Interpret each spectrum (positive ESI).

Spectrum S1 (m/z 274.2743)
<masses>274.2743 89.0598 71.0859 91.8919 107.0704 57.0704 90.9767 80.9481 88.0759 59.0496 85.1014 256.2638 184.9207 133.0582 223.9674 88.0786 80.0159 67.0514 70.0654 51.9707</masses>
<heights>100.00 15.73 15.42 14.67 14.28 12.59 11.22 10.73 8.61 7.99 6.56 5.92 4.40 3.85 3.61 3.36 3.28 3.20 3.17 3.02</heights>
<label>"precursor" "" "C5H11+" "" "" "C4H9+" "" "" "C4H10NO+" "C3H7O+" "C6H13+" "C16H34NO+ (loss of H2O)" "" "" "" "" "" "" "C4H8N+" ""</label>
Assignment: Composition C16H36NO2+; not identified further. RT = 6.1 min

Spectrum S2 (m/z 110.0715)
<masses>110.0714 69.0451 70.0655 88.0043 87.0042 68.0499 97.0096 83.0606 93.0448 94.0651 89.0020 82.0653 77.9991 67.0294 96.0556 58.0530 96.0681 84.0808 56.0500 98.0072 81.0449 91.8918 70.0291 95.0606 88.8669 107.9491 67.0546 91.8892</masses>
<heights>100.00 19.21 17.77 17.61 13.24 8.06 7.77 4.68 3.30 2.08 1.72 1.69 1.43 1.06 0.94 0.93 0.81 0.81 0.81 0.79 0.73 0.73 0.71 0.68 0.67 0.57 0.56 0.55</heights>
<label>"precursor" "C3H5N2+ (loss of C2H3N)" "C4H8N+ (loss of CN2)" "" "" "C4H6N+ (loss of CH2N2)" "" "C4H7N2+ (loss of HCN)" "C5H5N2+ (loss of NH3)" "" "" "" "" "C3H3N2+ (loss of C2H5N)" "C4H6N3+ (loss of CH2)" "" "" "" "C3H6N+ (loss of C2H2N2)" "" "" "" "" "" "" "" "" ""</label>
Assignment: Composition C5H8N3+; not identified further. RT = 7.0 min

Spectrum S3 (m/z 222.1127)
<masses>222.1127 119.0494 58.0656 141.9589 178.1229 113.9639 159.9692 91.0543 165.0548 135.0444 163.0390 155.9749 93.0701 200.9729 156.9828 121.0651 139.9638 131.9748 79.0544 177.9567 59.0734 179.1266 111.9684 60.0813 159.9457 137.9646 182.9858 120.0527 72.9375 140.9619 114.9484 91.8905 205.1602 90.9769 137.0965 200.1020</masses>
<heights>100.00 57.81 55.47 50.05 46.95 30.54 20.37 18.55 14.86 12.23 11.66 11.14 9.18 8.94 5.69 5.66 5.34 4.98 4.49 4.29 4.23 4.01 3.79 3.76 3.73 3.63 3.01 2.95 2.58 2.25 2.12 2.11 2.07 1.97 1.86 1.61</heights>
<label>"precursor" "C8H7O+" "C3H8N+" "" "C11H16NO+ (loss of CO2)" "" "" "C7H7+" "C9H9O3+ (loss of C3H7N)" "C8H7O2+ (loss of C4H9NO)" "C9H7O3+ (loss of C3H9N)" "" "C7H9+" "" "" "C8H9O+" "" "" "C6H7+" "" "" "" "" "C3H10N+" "" "" "" "" "" "" "" "" "" "" "" ""</label>
Assignment: Composition C12H16NO3+; not identified further. RT = 6.0 min

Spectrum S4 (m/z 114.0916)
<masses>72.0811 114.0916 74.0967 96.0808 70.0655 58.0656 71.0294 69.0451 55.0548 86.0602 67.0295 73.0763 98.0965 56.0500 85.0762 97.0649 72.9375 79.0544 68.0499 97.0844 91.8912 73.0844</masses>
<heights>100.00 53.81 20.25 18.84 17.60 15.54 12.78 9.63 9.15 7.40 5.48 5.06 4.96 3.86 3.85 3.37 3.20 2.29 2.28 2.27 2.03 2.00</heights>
<label>"C4H10N+ (loss of C2H2O)" "precursor" "" "C6H10N+ (loss of H2O)" "C4H8N+ (loss of C2H4O)" "C3H8N+ (loss of C3H4O)" "" "" "C4H7+ (loss of C2H5NO)" "C4H8NO+ (loss of C2H4)" "" "" "" "" "" "" "" "" "" "" "" ""</label>
Assignment: Composition C6H12NO+; not identified further. RT = 6.2 min

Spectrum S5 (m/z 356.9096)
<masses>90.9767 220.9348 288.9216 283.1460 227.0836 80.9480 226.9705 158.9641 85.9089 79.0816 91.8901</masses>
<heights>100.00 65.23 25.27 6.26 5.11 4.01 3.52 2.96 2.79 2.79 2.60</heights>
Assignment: Unknown. RT = 5.8 min

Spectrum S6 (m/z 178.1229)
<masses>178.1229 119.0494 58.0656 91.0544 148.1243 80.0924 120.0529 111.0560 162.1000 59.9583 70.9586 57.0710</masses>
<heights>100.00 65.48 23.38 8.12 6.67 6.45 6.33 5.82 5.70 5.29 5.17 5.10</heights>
<label>"precursor" "C8H7O+ (loss of C3H9N)" "C3H8N+" "C7H7+ (loss of C4H9NO)" "" "" "" "" "" "" "" ""</label>
Assignment: Composition C11H16NO+; not identified further. RT = 5.7 min.
Possible structures for C11H16NO [M]+ (probability): (3-formylphenyl)methyl-trimethylazanium, C[N+](C)(C)Cc1cccc(C=O)c1, p=0.17; (2-formylphenyl)methyl-trimethylazanium, C[N+](C)(C)Cc1ccccc1C=O, p=0.17; trimethyl(phenacyl)azanium, C[N+](C)(C)CC(=O)c1ccccc1, p=0.16; (4-formylphenyl)methyl-trimethylazanium, C[N+](C)(C)Cc1ccc(C=O)cc1, p=0.04; not listed, p=0.46

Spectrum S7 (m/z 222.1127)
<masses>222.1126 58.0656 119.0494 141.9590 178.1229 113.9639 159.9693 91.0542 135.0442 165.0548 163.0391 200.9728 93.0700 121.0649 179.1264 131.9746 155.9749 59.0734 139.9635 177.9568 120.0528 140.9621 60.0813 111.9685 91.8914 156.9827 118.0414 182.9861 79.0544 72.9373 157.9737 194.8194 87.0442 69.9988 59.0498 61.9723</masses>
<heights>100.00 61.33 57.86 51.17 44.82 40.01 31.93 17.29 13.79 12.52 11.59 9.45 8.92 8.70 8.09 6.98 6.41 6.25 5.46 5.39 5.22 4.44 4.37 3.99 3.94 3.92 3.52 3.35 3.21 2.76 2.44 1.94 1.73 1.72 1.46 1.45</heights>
<label>"precursor" "C3H8N+" "C8H7O+" "" "C11H16NO+ (loss of CO2)" "" "" "C7H7+" "C8H7O2+ (loss of C4H9NO)" "C9H9O3+ (loss of C3H7N)" "C9H7O3+ (loss of C3H9N)" "" "C7H9+" "C8H9O+" "" "" "" "" "" "" "" "" "C3H10N+" "" "" "" "" "" "C6H7+" "" "" "" "" "" "" ""</label>
Assignment: Composition C12H16NO3+; not identified further. RT = 5.8 min

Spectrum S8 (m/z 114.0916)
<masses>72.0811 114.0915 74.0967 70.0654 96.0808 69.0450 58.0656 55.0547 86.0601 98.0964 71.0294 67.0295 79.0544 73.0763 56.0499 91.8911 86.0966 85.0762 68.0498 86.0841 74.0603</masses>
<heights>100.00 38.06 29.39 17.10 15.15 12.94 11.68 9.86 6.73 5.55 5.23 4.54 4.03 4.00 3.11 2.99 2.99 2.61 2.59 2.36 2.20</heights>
<label>"C4H10N+ (loss of C2H2O)" "precursor" "" "C4H8N+ (loss of C2H4O)" "C6H10N+ (loss of H2O)" "" "C3H8N+ (loss of C3H4O)" "C4H7+ (loss of C2H5NO)" "C4H8NO+ (loss of C2H4)" "" "" "" "C6H7+ (loss of H2O + NH3)" "" "" "" "" "" "" "" ""</label>
Assignment: Composition C6H12NO+; not identified further. RT = 6.5 min

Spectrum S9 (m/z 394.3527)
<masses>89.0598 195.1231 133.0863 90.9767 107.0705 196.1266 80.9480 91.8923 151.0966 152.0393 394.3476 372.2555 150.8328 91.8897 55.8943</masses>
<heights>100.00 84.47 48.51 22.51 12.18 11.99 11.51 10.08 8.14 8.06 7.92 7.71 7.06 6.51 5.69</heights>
<label>"" "C8H19O5+" "" "" "C4H11O3+" "" "" "" "C6H15O4+" "" "" "" "" "" ""</label>
Assignment: Ion C21H48NO5+, likely [M+NH4]+ of C21H44O5; structure open. RT = 6.6 min.
Possible structures for C21H44O5 [M+NH4]+ (probability): 2-[2-[2-(2-tridecoxyethoxy)ethoxy]ethoxy]ethanol, CCCCCCCCCCCCCOCCOCCOCCOCCO, p=0.13; 2-[2-[2-(2-tridecan-7-yloxyethoxy)ethoxy]ethoxy]ethanol, CCCCCCC(CCCCCC)OCCOCCOCCOCCO, p=0.06; CCCCCCCCCCCC(C)OCCOCCOCCOCCO (in silico), p=0.04; not listed, p=0.77

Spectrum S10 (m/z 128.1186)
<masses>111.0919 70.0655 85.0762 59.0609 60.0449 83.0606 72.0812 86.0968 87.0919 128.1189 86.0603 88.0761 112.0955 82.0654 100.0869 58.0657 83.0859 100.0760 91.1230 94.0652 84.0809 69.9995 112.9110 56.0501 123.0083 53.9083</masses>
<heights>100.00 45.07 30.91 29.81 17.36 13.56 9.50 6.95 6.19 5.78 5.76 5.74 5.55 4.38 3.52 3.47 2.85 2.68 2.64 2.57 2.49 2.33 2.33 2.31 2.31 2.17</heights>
<label>"C6H11N2+ (loss of NH3)" "C4H8N+ (loss of C2H6N2)" "C4H9N2+ (loss of C2H5N)" "C2H7N2+ (loss of C4H7N)" "" "C4H7N2+ (loss of C2H7N)" "C4H10N+ (loss of C2H4N2)" "C5H12N+ (loss of CH2N2)" "C4H11N2+ (loss of C2H3N)" "precursor" "" "" "" "C5H8N+ (loss of CH6N2)" "" "" "" "" "" "" "" "" "" "" "" ""</label>
Assignment: Composition C6H14N3+; not identified further. RT = 6.9 min.
Possible structures for C6H13N3 [M+H]+ (probability): 2-(2-methyl-4,5-dihydroimidazol-1-yl)ethanamine, CC1=NCCN1CCN, p=0.10; not listed, p=0.90

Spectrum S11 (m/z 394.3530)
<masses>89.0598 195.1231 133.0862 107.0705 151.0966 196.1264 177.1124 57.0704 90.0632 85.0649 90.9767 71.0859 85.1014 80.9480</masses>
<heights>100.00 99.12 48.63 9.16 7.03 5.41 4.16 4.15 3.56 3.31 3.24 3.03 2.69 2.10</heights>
<label>"" "C8H19O5+" "" "C4H11O3+" "C6H15O4+" "" "" "C4H9+" "" "" "" "" "" ""</label>
Assignment: Ion C21H48NO5+, likely [M+NH4]+ of C21H44O5; structure open. Class: Organooxygen compounds. RT = 6.3 min.
Possible structures for C21H44O5 [M+NH4]+ (probability): 2-[2-[2-(2-tridecoxyethoxy)ethoxy]ethoxy]ethanol, CCCCCCCCCCCCCOCCOCCOCCOCCO, p=0.13; 2-[2-[2-(2-tridecan-7-yloxyethoxy)ethoxy]ethoxy]ethanol, CCCCCCC(CCCCCC)OCCOCCOCCOCCO, p=0.06; CCCCCCCCCCCC(C)OCCOCCOCCOCCO (in silico), p=0.04; not listed, p=0.77

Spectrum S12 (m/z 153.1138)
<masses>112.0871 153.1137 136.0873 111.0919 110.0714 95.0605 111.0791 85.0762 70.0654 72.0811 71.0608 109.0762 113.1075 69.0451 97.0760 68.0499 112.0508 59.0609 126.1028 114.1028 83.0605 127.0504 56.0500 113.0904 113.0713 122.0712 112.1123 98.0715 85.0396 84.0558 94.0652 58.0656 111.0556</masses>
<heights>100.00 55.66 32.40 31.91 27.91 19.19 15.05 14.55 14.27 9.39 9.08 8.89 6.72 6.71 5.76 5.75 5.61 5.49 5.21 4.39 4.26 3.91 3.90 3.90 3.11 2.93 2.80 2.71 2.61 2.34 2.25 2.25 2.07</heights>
<label>"C5H10N3+ (loss of C2H3N)" "precursor" "C7H10N3+ (loss of NH3)" "C6H11N2+ (loss of CH2N2)" "C5H8N3+ (loss of C2H5N)" "C5H7N2+ (loss of C2H6N2)" "" "C4H9N2+ (loss of C3H4N2)" "C4H8N+ (loss of C3H5N3)" "C4H10N+ (loss of C3H3N3)" "C3H7N2+ (loss of C4H6N2)" "C6H9N2+ (loss of CH4N2)" "C6H13N2+ (loss of CN2)" "C3H5N2+ (loss of C4H8N2)" "C5H9N2+ (loss of C2H4N2)" "C4H6N+ (loss of C3H7N3)" "" "C2H7N2+ (loss of C5H6N2)" "C6H12N3+ (loss of HCN)" "C5H12N3+ (loss of C2HN)" "C4H7N2+ (loss of C3H6N2)" "" "" "" "" "" "" "" "" "" "" "" ""</label>
Assignment: Composition C7H13N4+; not identified further. RT = 7.1 min

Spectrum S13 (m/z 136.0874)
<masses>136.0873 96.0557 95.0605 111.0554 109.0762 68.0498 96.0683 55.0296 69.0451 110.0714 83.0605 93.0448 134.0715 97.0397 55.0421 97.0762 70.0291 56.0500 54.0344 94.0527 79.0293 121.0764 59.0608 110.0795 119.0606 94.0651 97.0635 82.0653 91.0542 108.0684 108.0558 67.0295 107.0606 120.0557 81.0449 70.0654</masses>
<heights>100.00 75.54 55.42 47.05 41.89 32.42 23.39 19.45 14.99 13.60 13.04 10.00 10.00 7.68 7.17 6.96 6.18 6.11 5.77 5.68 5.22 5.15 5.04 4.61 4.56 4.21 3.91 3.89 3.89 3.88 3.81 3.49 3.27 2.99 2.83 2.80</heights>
<label>"precursor" "C4H6N3+ (loss of C3H4)" "C5H7N2+ (loss of C2H3N)" "" "C6H9N2+ (loss of HCN)" "C4H6N+ (loss of C3H4N2)" "" "C2H3N2+ (loss of C5H7N)" "C3H5N2+ (loss of C4H5N)" "C5H8N3+ (loss of C2H2)" "C4H7N2+ (loss of C3H3N)" "C5H5N2+ (loss of C2H5N)" "" "" "" "C5H9N2+ (loss of C2HN)" "" "C3H6N+ (loss of C4H4N2)" "C3H4N+ (loss of C4H6N2)" "" "C4H3N2+ (loss of C3H7N)" "" "C2H7N2+ (loss of C5H3N)" "" "C7H7N2+ (loss of NH3)" "C6H8N+ (loss of CH2N2)" "" "C5H8N+ (loss of C2H2N2)" "" "" "C5H6N3+ (loss of C2H4)" "C3H3N2+ (loss of C4H7N)" "C6H7N2+ (loss of CH3N)" "" "" ""</label>
Assignment: Composition C7H10N3+; not identified further. RT = 7.2 min

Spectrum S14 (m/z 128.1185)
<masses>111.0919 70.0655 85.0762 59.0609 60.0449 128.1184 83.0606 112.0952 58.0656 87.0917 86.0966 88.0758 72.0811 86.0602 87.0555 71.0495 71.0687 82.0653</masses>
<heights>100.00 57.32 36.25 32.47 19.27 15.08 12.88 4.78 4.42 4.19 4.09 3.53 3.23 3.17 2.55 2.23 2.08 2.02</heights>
<label>"C6H11N2+ (loss of NH3)" "C4H8N+ (loss of C2H6N2)" "C4H9N2+ (loss of C2H5N)" "C2H7N2+ (loss of C4H7N)" "" "precursor" "C4H7N2+ (loss of C2H7N)" "" "C3H8N+ (loss of C3H6N2)" "C4H11N2+ (loss of C2H3N)" "C5H12N+ (loss of CH2N2)" "" "" "" "" "" "" ""</label>
Assignment: Composition C6H14N3+; not identified further. RT = 7.1 min.
Possible structures for C6H13N3 [M+H]+ (probability): 2-(2-methyl-4,5-dihydroimidazol-1-yl)ethanamine, CC1=NCCN1CCN, p=0.10; not listed, p=0.90

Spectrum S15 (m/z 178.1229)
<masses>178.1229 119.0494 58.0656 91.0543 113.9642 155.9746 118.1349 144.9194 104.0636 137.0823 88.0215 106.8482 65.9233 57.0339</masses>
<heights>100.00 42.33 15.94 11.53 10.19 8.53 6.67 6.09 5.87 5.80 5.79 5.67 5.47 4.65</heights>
<label>"precursor" "C8H7O+ (loss of C3H9N)" "C3H8N+" "C7H7+ (loss of C4H9NO)" "" "" "" "" "" "" "" "" "" "C3H5O+"</label>
Assignment: Composition C11H16NO+; not identified further. RT = 6.6 min.
Possible structures for C11H16NO [M]+ (probability): trimethyl(phenacyl)azanium, C[N+](C)(C)CC(=O)c1ccccc1, p=0.30; (2-formylphenyl)methyl-trimethylazanium, C[N+](C)(C)Cc1ccccc1C=O, p=0.23; (3-formylphenyl)methyl-trimethylazanium, C[N+](C)(C)Cc1cccc(C=O)c1, p=0.08; (4-formylphenyl)methyl-trimethylazanium, C[N+](C)(C)Cc1ccc(C=O)cc1, p=0.05; not listed, p=0.34

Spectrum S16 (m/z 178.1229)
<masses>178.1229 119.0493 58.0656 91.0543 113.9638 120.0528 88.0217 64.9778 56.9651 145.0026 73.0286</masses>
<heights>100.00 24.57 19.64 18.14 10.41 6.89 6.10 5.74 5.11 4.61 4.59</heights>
<label>"precursor" "C8H7O+ (loss of C3H9N)" "C3H8N+" "C7H7+ (loss of C4H9NO)" "" "" "" "" "" "" ""</label>
Assignment: Composition C11H16NO+; not identified further. RT = 6.1 min.
Possible structures for C11H16NO [M]+ (probability): trimethyl(phenacyl)azanium, C[N+](C)(C)CC(=O)c1ccccc1, p=0.30; (2-formylphenyl)methyl-trimethylazanium, C[N+](C)(C)Cc1ccccc1C=O, p=0.23; (3-formylphenyl)methyl-trimethylazanium, C[N+](C)(C)Cc1cccc(C=O)c1, p=0.08; (4-formylphenyl)methyl-trimethylazanium, C[N+](C)(C)Cc1ccc(C=O)cc1, p=0.05; not listed, p=0.34

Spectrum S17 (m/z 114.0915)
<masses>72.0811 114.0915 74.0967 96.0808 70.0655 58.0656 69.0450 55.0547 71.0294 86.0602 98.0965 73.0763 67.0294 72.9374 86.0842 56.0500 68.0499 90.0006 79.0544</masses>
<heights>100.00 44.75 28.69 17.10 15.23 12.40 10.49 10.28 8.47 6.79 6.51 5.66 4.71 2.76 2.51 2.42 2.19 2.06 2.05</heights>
<label>"C4H10N+ (loss of C2H2O)" "precursor" "" "C6H10N+ (loss of H2O)" "C4H8N+ (loss of C2H4O)" "C3H8N+ (loss of C3H4O)" "" "C4H7+ (loss of C2H5NO)" "" "C4H8NO+ (loss of C2H4)" "" "" "" "" "" "" "" "" ""</label>
Assignment: Composition C6H12NO+; not identified further. RT = 6.3 min

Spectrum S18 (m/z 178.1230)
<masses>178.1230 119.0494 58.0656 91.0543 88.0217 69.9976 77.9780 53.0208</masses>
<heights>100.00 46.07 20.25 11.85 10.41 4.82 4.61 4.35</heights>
<label>"precursor" "C8H7O+ (loss of C3H9N)" "C3H8N+" "C7H7+ (loss of C4H9NO)" "" "" "" ""</label>
Assignment: Composition C11H16NO+; not identified further. RT = 5.9 min.
Possible structures for C11H16NO [M]+ (probability): (3-formylphenyl)methyl-trimethylazanium, C[N+](C)(C)Cc1cccc(C=O)c1, p=0.34; (2-formylphenyl)methyl-trimethylazanium, C[N+](C)(C)Cc1ccccc1C=O, p=0.27; trimethyl(phenacyl)azanium, C[N+](C)(C)CC(=O)c1ccccc1, p=0.16; (4-formylphenyl)methyl-trimethylazanium, C[N+](C)(C)Cc1ccc(C=O)cc1, p=0.04; not listed, p=0.19

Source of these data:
Organism or sample type: Homo sapiens
Mass spectrometer: Q Exactive
Run details: material: serum
Title: U19 T1000 Serum Untargeted Metabolomics
Keywords: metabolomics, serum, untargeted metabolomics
